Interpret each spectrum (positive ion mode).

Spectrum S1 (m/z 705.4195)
strong (>30%): 67.0549 [C5H7+] 79.0548 [C6H7+] 81.0340 [C5H5O+] 81.0704 [C6H9+] 91.0547 [C7H7+] 543.3674 [C33H51O6+]
medium (5-30%): 55.0550 [C4H7+] 93.0703 [C7H9+] 95.0860 [C7H11+] 105.0701 [C8H9+] 119.0856 [C9H11+] 131.0854 [C10H11+] 525.3566 [C33H49O5+] 705.4221 [C39H61O11+ (precursor)]
Annotation: The ion is C39H61O11+. Energy setting: 27.5.

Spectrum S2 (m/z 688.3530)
strong (>30%): 283.1536 [C15H23O5+] 491.2619
medium (5-30%): 55.0550 [C4H7+] 67.0549 [C5H7+] 79.0548 [C6H7+] 81.0341 [C5H5O+] 81.0705 [C6H9+] 83.0497 [C5H7O+] 91.0547 [C7H7+] 93.0703 [C7H9+] 107.0857 [C8H11+] 135.1167 [C10H15+] 145.1011 [C11H13+] 163.1116 [C11H15O+]
Annotation: Likely formula C33H50O14 ([M+NH4]+, ion C33H54NO14+). Energy setting: 27.5.

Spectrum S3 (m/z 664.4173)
strong (>30%): 523.3986 [C31H55O6+]
medium (5-30%): 57.0707 [C4H9+] 67.0549 [C5H7+] 71.0862 [C5H11+] 79.0548 [C6H7+] 81.0340 [C5H5O+] 81.0705 [C6H9+] 83.0861 [C6H11+] 85.1018 [C6H13+] 91.0547 [C7H7+] 95.0859 [C7H11+] 105.0702 [C8H9+] 119.0855 [C9H11+] 184.0732 [C5H15NO4P+]
Annotation: The ion is C33H63NO10P+. Energy setting: 27.5.

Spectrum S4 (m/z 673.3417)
strong (>30%): 67.0549 [C5H7+] 81.0340 [C5H5O+] 81.0704 [C6H9+] 85.0289 [C4H5O2+] 109.1013 [C8H13+] 193.1221 [C12H17O2+] 211.1325 [C12H19O3+] 229.1430 [C12H21O4+] 439.2682 [C24H39O7+]
medium (5-30%): 69.0341 [C4H5O+] 79.0548 [C6H7+] 91.0546 [C7H7+] 95.0495 [C6H7O+] 285.1689 [C15H25O5+]
Annotation: The ion is C33H53O14+. Energy setting: 27.5.

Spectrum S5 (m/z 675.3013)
strong (>30%): 552.2333 [C29H34N3O8+]
medium (5-30%): 97.0652 [C6H9O+] 123.0441 [C7H7O2+] 138.0911 [C8H12NO+] 166.0862 [C9H12NO2+] 172.0392 [C10H6NO2+] 204.0654 [C11H10NO3+] 327.1339 [C18H19N2O4+] 339.1333 [C19H19N2O4+] 355.1283 [C19H19N2O5+] 367.1280 [C20H19N2O5+] 399.1558 [C21H23N2O6+] 520.2073 [C28H30N3O7+] 611.2490 [C34H35N4O7+]
Annotation: Likely formula C36H42N4O9 ([M+H]+, ion C36H43N4O9+). Energy setting: 27.5.

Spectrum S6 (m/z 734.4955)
strong (>30%): 86.0969 [C5H12N+] 184.0731 [C5H15NO4P+]
medium (5-30%): 60.0815 [C3H10N+] 124.9998 [C2H6O4P+] 734.4952 [C38H73NO10P+ (precursor)]
weak (<5%): 71.0736 98.9844 104.1073
Annotation: Likely formula C38H72NO10P ([M+H]+, ion C38H73NO10P+). Energy setting: 27.5.

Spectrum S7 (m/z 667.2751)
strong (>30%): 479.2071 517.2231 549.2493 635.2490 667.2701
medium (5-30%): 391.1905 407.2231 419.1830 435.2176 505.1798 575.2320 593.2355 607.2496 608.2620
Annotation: Unknown. Energy setting: 27.5.

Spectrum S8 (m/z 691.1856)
strong (>30%): 97.0288 [C5H5O2+] 139.0388 [C7H7O3+]
medium (5-30%): 69.0342 [C4H5O+] 259.0810 [C11H15O7+]
weak (<5%): 157.0494 [C7H9O4+]
Annotation: Ion formula probably C32H35O17+. Energy setting: 27.5.

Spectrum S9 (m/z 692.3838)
strong (>30%): 55.0550 [C4H7+] 67.0549 [C5H7+] 79.0548 [C6H7+] 81.0704 [C6H9+] 93.0703 [C7H9+] 107.0858 [C8H11+] 109.1014 [C8H13+] 229.1431 [C12H21O4+] 269.1743 [C15H25O4+] 423.2736 [C24H39O6+] 495.2946 [C27H43O8+] 513.3050 [C27H45O9+]
medium (5-30%): 83.0860 [C6H11+] 91.0546 [C7H7+]
Annotation: Likely formula C33H54O14 ([M+NH4]+, ion C33H58NO14+). Energy setting: 27.5.

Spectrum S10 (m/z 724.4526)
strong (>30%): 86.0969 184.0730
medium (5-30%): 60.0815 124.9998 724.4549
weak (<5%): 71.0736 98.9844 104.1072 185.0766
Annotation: Unassigned. Energy setting: 27.5.

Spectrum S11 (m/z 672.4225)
strong (>30%): 184.0732 [C5H15NO4P+]
medium (5-30%): 60.0816 [C3H10N+] 86.0969 [C5H12N+] 124.9999 [C2H6O4P+] 672.4203 [C35H63NO9P+ (precursor)]
weak (<5%): 71.0736 98.9845
Annotation: The ion is C35H63NO9P+. Energy setting: 27.5.

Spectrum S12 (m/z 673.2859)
strong (>30%): 293.0920 [C17H13N2O3+] 550.2178 [C29H32N3O8+] 551.2252 [C29H33N3O8+•]
medium (5-30%): 110.0967 [C7H12N+] 138.0911 [C8H12NO+] 166.0861 [C9H12NO2+] 237.1019 [C15H13N2O+] 249.1020 [C16H13N2O+] 277.0967 [C17H13N2O2+] 279.1122 [C17H15N2O2+] 307.1069 [C18H15N2O3+] 351.0969 [C19H15N2O5+] 446.1703 [C25H24N3O5+] 641.2599 [C35H37N4O8+]
Annotation: Likely formula C36H40N4O9 ([M+H]+, ion C36H41N4O9+). Energy setting: 27.5.

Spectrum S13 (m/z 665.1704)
strong (>30%): 97.0288 [C5H5O2+] 303.0495 [C15H11O7+]
medium (5-30%): 69.0342 [C4H5O+] 85.0289 [C4H5O2+] 157.0494 [C7H9O4+] 217.0705 [C9H13O6+] 287.0547 [C15H11O6+] 449.1077 [C21H21O11+]
weak (<5%): 115.0392 137.0231 153.0180 229.0496 257.0440 304.0533
Annotation: Likely formula C30H32O17 ([M+H]+, ion C30H33O17+). Energy setting: 27.5.

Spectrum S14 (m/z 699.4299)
strong (>30%): 57.0707 [C4H9+] 67.0550 [C5H7+] 71.0862 [C5H11+] 81.0341 [C5H5O+] 81.0705 [C6H9+] 83.0861 [C6H11+] 91.0547 [C7H7+] 95.0860 [C7H11+] 193.1222 [C12H17O2+] 211.1326 [C12H19O3+] 267.1587 [C15H23O4+] 313.2733 [C19H37O3+] 505.3884 [C31H53O5+] 523.3987 [C31H55O6+]
Annotation: The ion is C37H63O12+. Energy setting: 27.5.

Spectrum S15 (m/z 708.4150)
strong (>30%): 67.0550 [C5H7+] 79.0548 [C6H7+] 81.0341 [C5H5O+] 81.0705 [C6H9+] 91.0547 [C7H7+] 93.0703 [C7H9+] 105.0702 [C8H9+] 193.1222 [C12H17O2+] 211.1328 [C12H19O3+] 267.1589 [C15H23O4+] 453.2844 [C25H41O7+] 461.2893 479.3002 511.3302 [C31H45NO5+•]
Annotation: The ion is C34H62NO14+. Energy setting: 27.5.

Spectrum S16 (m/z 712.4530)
strong (>30%): 184.0730 [C5H15NO4P+]
medium (5-30%): 60.0815 [C3H10N+] 86.0969 [C5H12N+] 124.9998 [C2H6O4P+] 712.4530 [C38H67NO9P+ (precursor)]
weak (<5%): 71.0736 98.9845 104.1072
Annotation: The ion is C38H67NO9P+. Energy setting: 27.5.

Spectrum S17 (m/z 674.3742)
strong (>30%): 81.0705 [C6H9+] 269.1744 [C15H25O4+] 283.1536 [C15H23O5+] 477.2843 [C27H41O7+]
medium (5-30%): 67.0550 [C5H7+] 79.0548 [C6H7+] 83.0860 [C6H11+] 91.0547 [C7H7+] 93.0703 [C7H9+] 95.0860 [C7H11+] 107.0858 [C8H11+] 121.1013 [C9H13+] 149.1323 [C11H17+] 163.1116 [C11H15O+]
Annotation: Likely formula C33H52O13 ([M+NH4]+, ion C33H56NO13+). Energy setting: 27.5.

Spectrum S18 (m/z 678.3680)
strong (>30%): 109.1013 [C8H13+] 133.1010 [C10H13+] 211.1325 [C12H19O3+] 253.1430 [C14H21O4+] 481.2787 [C26H41O8+]
medium (5-30%): 67.0549 [C5H7+] 81.0340 [C5H5O+] 81.0704 [C6H9+] 91.0546 [C7H7+] 105.0701 [C8H9+] 151.1115 [C10H15O+] 184.0730 [C9H12O4+•] 271.1536 [C14H23O5+] 285.1691 [C15H25O5+]
Annotation: Likely formula C32H52O14 ([M+NH4]+, ion C32H56NO14+). Energy setting: 27.5.

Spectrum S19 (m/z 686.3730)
strong (>30%): 93.0703 [C7H9+] 281.1743 [C16H25O4+] 489.2839 [C28H41O7+]
medium (5-30%): 67.0549 [C5H7+] 79.0548 [C6H7+] 81.0704 [C6H9+] 91.0546 [C7H7+] 95.0859 [C7H11+] 105.0701 [C8H9+] 107.0857 [C8H11+] 135.1167 [C10H15+] 163.1115 [C11H15O+] 227.1275 [C12H19O4+] 283.1536 [C15H23O5+]
Annotation: Likely formula C34H52O13 ([M+NH4]+, ion C34H56NO13+). Energy setting: 27.5.

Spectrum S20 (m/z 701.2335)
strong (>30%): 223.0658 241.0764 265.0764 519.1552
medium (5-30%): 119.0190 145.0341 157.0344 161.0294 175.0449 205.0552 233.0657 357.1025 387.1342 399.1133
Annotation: No confident match or formula. Energy setting: 27.5.

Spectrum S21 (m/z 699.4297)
strong (>30%): 57.0707 [C4H9+] 81.0341 [C5H5O+] 267.1587 [C15H23O4+] 313.2732 [C19H37O3+] 505.3878 [C31H53O5+]
medium (5-30%): 57.0343 [C3H5O+] 67.0550 [C5H7+] 71.0862 [C5H11+] 81.0705 [C6H9+] 83.0860 [C6H11+] 85.1017 [C6H13+] 95.0495 [C6H7O+] 95.0860 [C7H11+] 193.1221 [C12H17O2+]
Annotation: The ion is C37H63O12+. Energy setting: 27.5.

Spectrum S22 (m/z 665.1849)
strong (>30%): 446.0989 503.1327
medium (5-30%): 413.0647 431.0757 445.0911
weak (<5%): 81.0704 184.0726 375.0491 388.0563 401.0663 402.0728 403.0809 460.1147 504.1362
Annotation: Not annotated. Energy setting: 27.5.

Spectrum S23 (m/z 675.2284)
strong (>30%): 400.1526 429.1922 544.2310 571.2181 572.2211 588.2208
medium (5-30%): 399.1446 413.1611 414.1674 473.1819 540.1949 629.2230 [C32H28F3N8O3+] 657.2188 [C33H28F3N8O4+] 675.2289 [C33H30F3N8O5+ (precursor)]
Annotation: Level 4: C33H29F3N8O5 | [M+H]+. Energy setting: 27.5.

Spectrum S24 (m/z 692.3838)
strong (>30%): 67.0549 [C5H7+] 79.0548 [C6H7+] 81.0704 [C6H9+] 91.0546 [C7H7+] 93.0703 [C7H9+] 107.0858 [C8H11+] 129.0546 [C6H9O3+] 269.1743 [C15H25O4+] 301.1641 [C15H25O6+] 423.2737 [C24H39O6+] 495.2946 [C27H43O8+]
medium (5-30%): 55.0550 [C4H7+] 57.0343 [C3H5O+] 95.0859 [C7H11+]
Annotation: Likely formula C33H54O14 ([M+NH4]+, ion C33H58NO14+). Energy setting: 27.5.

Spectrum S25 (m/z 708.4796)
strong (>30%): 86.0969 [C5H12N+] 184.0731 [C5H15NO4P+]
medium (5-30%): 60.0815 [C3H10N+] 124.9998 [C2H6O4P+] 708.4796 [C36H71NO10P+ (precursor)]
weak (<5%): 71.0736 98.9845 104.1073 519.3677
Annotation: The ion is C36H71NO10P+. Likely class: Glycerophospholipids. Energy setting: 27.5.

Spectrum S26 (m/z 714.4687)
strong (>30%): 86.0969 [C5H12N+] 184.0731 [C5H15NO4P+]
medium (5-30%): 60.0815 [C3H10N+] 124.9998 [C2H6O4P+] 714.4691 [C38H69NO9P+ (precursor)]
weak (<5%): 67.0549 71.0736 81.0704 98.9844 104.1073
Annotation: The ion is C38H69NO9P+. Energy setting: 27.5.

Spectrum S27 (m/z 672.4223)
strong (>30%): 184.0731 [C5H15NO4P+]
medium (5-30%): 60.0815 [C3H10N+] 86.0969 [C5H12N+] 124.9998 [C2H6O4P+] 672.4225 [C35H63NO9P+ (precursor)]
weak (<5%): 71.0736 98.9845 104.1073
Annotation: The ion is C35H63NO9P+. Energy setting: 27.5.

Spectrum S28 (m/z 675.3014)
strong (>30%): 339.1334 [C19H19N2O4+] 367.1287 [C20H19N2O5+] 520.2074 [C28H30N3O7+] 552.2333 [C29H34N3O8+] 611.2493 [C34H35N4O7+]
medium (5-30%): 138.0911 [C8H12NO+] 166.0859 [C9H12NO2+] 204.0655 [C11H10NO3+] 287.1384 [C16H19N2O3+] 355.1277 [C19H19N2O5+] 399.1570 [C21H23N2O6+] 458.1706 [C26H24N3O5+] 478.2865 [C32H36N3O+] 521.2133
Annotation: Likely formula C36H42N4O9 ([M+H]+, ion C36H43N4O9+). Energy setting: 27.5.

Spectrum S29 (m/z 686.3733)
strong (>30%): 79.0548 [C6H7+] 93.0703 [C7H9+] 281.1743 [C16H25O4+] 283.1534 [C15H23O5+] 489.2838 [C28H41O7+]
medium (5-30%): 67.0549 [C5H7+] 81.0704 [C6H9+] 91.0546 [C7H7+] 95.0495 [C6H7O+] 95.0859 [C7H11+] 105.0701 [C8H9+] 119.0856 [C9H11+] 147.1166 [C11H15+] 207.1377 [C13H19O2+]
Annotation: Likely formula C34H52O13 ([M+NH4]+, ion C34H56NO13+). Energy setting: 27.5.

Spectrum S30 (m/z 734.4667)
strong (>30%): 81.0340 [C5H5O+] 285.1690 [C15H25O5+] 313.2730 [C19H37O3+] 523.3985 [C31H55O6+]
medium (5-30%): 57.0706 [C4H9+] 67.0549 [C5H7+] 71.0861 [C5H11+] 81.0704 [C6H9+] 83.0860 [C6H11+] 95.0859 [C7H11+] 184.0730 [C9H12O4+•] 193.1220 [C12H17O2+] 211.1326 [C12H19O3+] 505.3884 [C31H53O5+]
Annotation: Likely formula C37H64O13 ([M+NH4]+, ion C37H68NO13+). Energy setting: 27.5.
Structure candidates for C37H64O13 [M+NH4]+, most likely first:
0.11 CCCCCCCCCCCCCCCC(=O)OCC(COC1OC(C(=O)O)C(O)C(O)C1O)OC(=O)CCCCCCCC(O)C=CC=O (in silico)
0.89 none of these
